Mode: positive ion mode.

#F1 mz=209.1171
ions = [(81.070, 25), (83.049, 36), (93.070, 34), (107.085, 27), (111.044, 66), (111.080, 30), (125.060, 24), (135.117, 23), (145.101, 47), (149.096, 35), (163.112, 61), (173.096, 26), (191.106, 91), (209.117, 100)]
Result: The ion is C12H17O3+. Eluted at 201 s.
Peak assignments: 81.070: C6H9+ (C6H8O3 lost); 83.049: C5H7O+ (C7H10O2 lost); 93.070: C7H9+ (C5H8O3 lost); 107.085: C8H11+ (C4H6O3 lost); 111.044: C6H7O2+ (C6H10O lost); 111.080: C7H11O+ (C5H6O2 lost); 125.060: C7H9O2+ (C5H8O lost); 135.117: C10H15+ (C2H2O3 lost); 145.101: C11H13+ (CH2O2 + H2O lost); 149.096: C10H13O+ (C2H4O2 lost); 163.112: C11H15O+ (CH2O2 lost); 173.096: C12H13O+ (2 H2O lost); 191.106: C12H15O2+ (H2O lost); 209.117: C12H17O3+ (precursor)

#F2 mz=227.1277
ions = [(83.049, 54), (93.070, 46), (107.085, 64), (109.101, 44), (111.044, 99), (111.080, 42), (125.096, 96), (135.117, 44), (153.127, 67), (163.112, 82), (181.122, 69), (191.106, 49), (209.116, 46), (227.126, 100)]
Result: The ion is C12H19O4+. Eluted at 202 s.
Peak assignments: 83.049: C5H7O+ (C7H12O3 lost); 93.070: C7H9+ (C5H10O4 lost); 107.085: C8H11+ (C4H8O4 lost); 109.101: C8H13+ (C4H6O4 lost); 111.044: C6H7O2+ (C6H12O2 lost); 111.080: C7H11O+ (C5H8O3 lost); 135.117: C10H15+ (C2H4O4 lost); 153.127: C10H17O+ (C2H2O3 lost); 163.112: C11H15O+ (CH2O2 + H2O lost); 181.122: C11H17O2+ (CH2O2 lost); 191.106: C12H15O2+ (2 H2O lost); 209.116: C12H17O3+ (H2O lost); 227.126: C12H19O4+ (precursor)

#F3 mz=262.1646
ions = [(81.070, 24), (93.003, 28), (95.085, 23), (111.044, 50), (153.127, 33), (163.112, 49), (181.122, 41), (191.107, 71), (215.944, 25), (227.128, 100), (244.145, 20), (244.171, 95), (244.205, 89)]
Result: The ion is C12H24NO5+. Eluted at 202 s.
Peak assignments: 81.070: C6H9+ (C6H15NO5 lost); 95.085: C7H11+ (C5H13NO5 lost); 111.044: C6H7O2+ (C6H17NO3 lost); 153.127: C10H17O+ (C2H7NO4 lost); 163.112: C11H15O+ (CH9NO4 lost); 181.122: C11H17O2+ (CH7NO3 lost); 191.107: C12H15O2+ (H9NO3 lost); 227.128: C12H19O4+ (H2O + NH3 lost)
Possible structures for C12H20O5 [M+NH4]+ (probability): 0.30 4-Oxododecanedioic acid, O=C(O)CCCCCCCC(=O)CCC(=O)O; 0.70 other

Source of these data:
Species named by the depositors: Homo sapiens
Acquired on: Q Exactive
Preparation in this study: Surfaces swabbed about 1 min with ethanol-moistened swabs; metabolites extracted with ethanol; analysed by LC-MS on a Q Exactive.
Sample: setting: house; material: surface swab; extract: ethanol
Study: Homechem LCMS data
